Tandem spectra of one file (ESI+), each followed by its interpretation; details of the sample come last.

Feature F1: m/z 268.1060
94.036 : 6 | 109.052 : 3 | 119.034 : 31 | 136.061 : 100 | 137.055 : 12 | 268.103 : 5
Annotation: Likely formula C10H13N5O4 ([M+H]+, ion C10H14N5O4+). Class: Purine nucleosides. Elutes at 122 s.
Possible structures for C10H13N5O4 [M+H]+ (probability): 0.30 Adenosine, Nc1ncnc2c1ncn2C1OC(CO)C(O)C1O | 0.05 Nc1ncnc2c1ncn2C(CO)OC(C=O)CO | 0.05 4-(6-aminopurin-9-yl)-2-(hydroxymethyl)oxolane-3,4-diol, Nc1ncnc2c1ncn2C1(O)COC(CO)C1O | 0.03 2-(hydroxymethyl)-5-(2-imino-1H-purin-9-yl)oxolane-3,4-diol, N=c1nc2c(c[nH]1)ncn2C1OC(CO)C(O)C1O | 0.57 other
Peaks: 268.103 C10H14N5O4+ precursor | 137.055 C3H9N2O4+ | 136.061 C5H6N5+

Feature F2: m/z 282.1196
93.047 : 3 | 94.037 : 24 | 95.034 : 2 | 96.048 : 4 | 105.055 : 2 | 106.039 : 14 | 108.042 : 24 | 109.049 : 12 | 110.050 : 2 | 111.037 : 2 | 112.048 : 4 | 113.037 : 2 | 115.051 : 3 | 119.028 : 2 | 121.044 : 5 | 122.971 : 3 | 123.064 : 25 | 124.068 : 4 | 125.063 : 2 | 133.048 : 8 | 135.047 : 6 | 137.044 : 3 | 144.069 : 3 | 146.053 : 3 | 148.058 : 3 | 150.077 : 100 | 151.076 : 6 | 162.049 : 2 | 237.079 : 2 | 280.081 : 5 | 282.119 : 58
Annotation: Composition C11H16N5O4+; not identified further. Class: Purine nucleosides. Elutes at 211 s.
Peaks: 282.119 C11H16N5O4+ precursor | 150.077 C6H8N5+ | 123.064 C4H11O4+ | 106.039 C5H4N3+

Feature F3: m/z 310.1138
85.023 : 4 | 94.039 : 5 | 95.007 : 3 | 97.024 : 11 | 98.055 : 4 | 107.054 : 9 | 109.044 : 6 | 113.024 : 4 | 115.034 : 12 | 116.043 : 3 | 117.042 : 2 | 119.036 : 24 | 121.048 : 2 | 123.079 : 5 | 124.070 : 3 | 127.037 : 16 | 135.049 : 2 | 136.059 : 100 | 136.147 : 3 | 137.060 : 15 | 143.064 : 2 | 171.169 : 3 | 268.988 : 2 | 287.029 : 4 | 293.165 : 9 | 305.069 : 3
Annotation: Likely formula C12H15N5O5 ([M+H]+, ion C12H16N5O5+). Class: Purine nucleosides. Elutes at 217 s.
Possible structures for C12H15N5O5 [M+H]+ (probability): 0.15 CC(=O)OCC1OC(n2cnc3c(N)ncnc32)C(O)C1O | 0.14 CC(=O)OC1C(O)C(CO)OC1n1cnc2c(N)ncnc21 | 0.06 CCOC(=O)C1OC(n2cnc3c(N)ncnc32)C(O)C1O | 0.05 Nc1ncnc2c1ncn2C1OC(CO)C(O)C1OCC=O | 0.03 CC(=O)OC1C(CO)OC(n2cnc3c(N)ncnc32)C1O | 0.57 other
Peaks: 136.059 C4H10NO4+ | 123.079 C8H11O+ | 113.024 C5H5O3+ | 94.039 C4H4N3+

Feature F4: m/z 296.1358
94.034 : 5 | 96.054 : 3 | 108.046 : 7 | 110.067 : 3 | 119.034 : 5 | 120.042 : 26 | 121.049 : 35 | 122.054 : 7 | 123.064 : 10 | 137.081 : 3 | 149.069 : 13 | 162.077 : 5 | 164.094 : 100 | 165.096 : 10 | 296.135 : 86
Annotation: C12H17N5O4, seen as [M+H]+. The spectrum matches N6,N6-Dimethyladenosine, CN(C)c1ncnc2c1ncn2C1OC(CO)C(O)C1O (MSI level 2). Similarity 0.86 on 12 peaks. Elutes at 286 s.
Peaks: 296.135 C12H18N5O4+ precursor | 123.064 C4H11O4+ | 96.054 C4H6N3+

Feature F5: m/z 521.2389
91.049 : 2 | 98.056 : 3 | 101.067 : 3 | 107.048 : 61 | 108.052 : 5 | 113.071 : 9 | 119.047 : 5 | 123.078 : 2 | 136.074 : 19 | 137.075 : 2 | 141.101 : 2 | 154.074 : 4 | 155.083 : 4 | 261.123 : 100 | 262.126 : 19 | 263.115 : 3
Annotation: Composition C28H33N4O6+; not identified further. Class: Carboxylic acids and derivatives. Elutes at 326 s.
Peaks: 136.074 C8H10NO+ | 113.071 C5H9N2O+ | 107.048 C7H7O+

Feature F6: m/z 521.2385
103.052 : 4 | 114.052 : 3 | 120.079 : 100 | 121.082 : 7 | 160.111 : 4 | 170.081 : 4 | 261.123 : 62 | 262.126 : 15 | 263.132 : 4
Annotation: Composition C28H33N4O6+; not identified further. Class: Carboxylic acids and derivatives. Elutes at 405 s.
Peaks: 170.081 C8H12NO3+ | 120.079 C8H10N+ | 103.052 C8H7+

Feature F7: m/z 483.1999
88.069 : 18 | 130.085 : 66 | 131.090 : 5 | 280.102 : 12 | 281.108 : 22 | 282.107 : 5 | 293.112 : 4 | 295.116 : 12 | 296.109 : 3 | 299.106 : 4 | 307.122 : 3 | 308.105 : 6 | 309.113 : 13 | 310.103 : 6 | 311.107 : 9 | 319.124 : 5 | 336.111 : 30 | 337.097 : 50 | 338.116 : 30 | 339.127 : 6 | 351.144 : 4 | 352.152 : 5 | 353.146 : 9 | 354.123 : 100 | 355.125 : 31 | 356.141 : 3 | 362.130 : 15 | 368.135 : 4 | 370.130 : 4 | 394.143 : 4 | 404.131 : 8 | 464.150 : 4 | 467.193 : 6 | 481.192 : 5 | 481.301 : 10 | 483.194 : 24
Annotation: Likely formula C28H26N4O4 ([M+H]+, ion C28H27N4O4+). Class: Indoles and derivatives. Elutes at 697 s.
Possible structures for C28H26N4O4 [M+H]+ (probability): 0.18 7-Hydroxystaurosporine, CNC1CC2OC(C)(C1OC)n1c3ccccc3c3c4c(c5c6ccccc6n2c5c31)C(=O)NC4O | 0.08 5'-Hydroxy-staurosporine, CNC1C(O)C2OC(C)(C1OC)n1c3ccccc3c3c4c(c5c6ccccc6n2c5c31)C(=O)NC4 | 0.03 CNC1CC2OC(C)(C1CO)n1c3ccccc3c3c4c(c5c6ccccc6n2c5c31)C(=O)NC4O | 0.03 CNC1CC2OC(C)(C1OC)n1c3ccc(O)cc3c3c4c(c5c6ccccc6n2c5c31)C(=O)NC4 | 0.68 other
Peaks: 404.131 C27H18NO3+ (loss of CH9N3O) | 368.135 C23H18N3O2+ | 362.130 C24H16N3O+ | 353.146 C20H21N2O4+ | 352.152 C21H22NO4+ | 336.111 C22H14N3O+ | 319.124 C23H15N2+ | 311.107 C22H15O2+ | 310.103 C18H16NO4+ | 295.116 C16H15N4O2+ | 281.108 C20H13N2+ | 130.085 C6H12NO2+

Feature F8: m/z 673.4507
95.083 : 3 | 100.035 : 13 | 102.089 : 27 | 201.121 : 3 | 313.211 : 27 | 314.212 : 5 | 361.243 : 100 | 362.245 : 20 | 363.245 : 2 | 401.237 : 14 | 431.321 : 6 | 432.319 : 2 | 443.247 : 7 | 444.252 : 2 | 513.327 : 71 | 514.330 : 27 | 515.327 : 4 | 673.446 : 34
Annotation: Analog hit: C2 acyl DFO-D | CCC(=O)N(O)CCCCCNC(=O)CCC(=O)N(O)CCCCCNC(=O)CCC(=O)N(O)CCCCCNC(C)=O | [M+H]+ | delta +56.0626 | +C4H8. Ion C32H61N6O9+, neutral C32H60N6O9. The formula is firmer than the structure. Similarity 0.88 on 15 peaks. Elutes at 748 s.
Peaks: 673.446 C32H61N6O9+ precursor | 515.327 C26H47N2O8+

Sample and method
Organism: Streptomyces fradiae
Instrument: micrOTOF-Q II
Insecticidal activity class: A
Material: bacterial culture extract
Method: C18 reverse phase, ESI positive, micrOTOF-Q II
Medium: A1 liquid medium
Extract: ethyl acetate
Dataset: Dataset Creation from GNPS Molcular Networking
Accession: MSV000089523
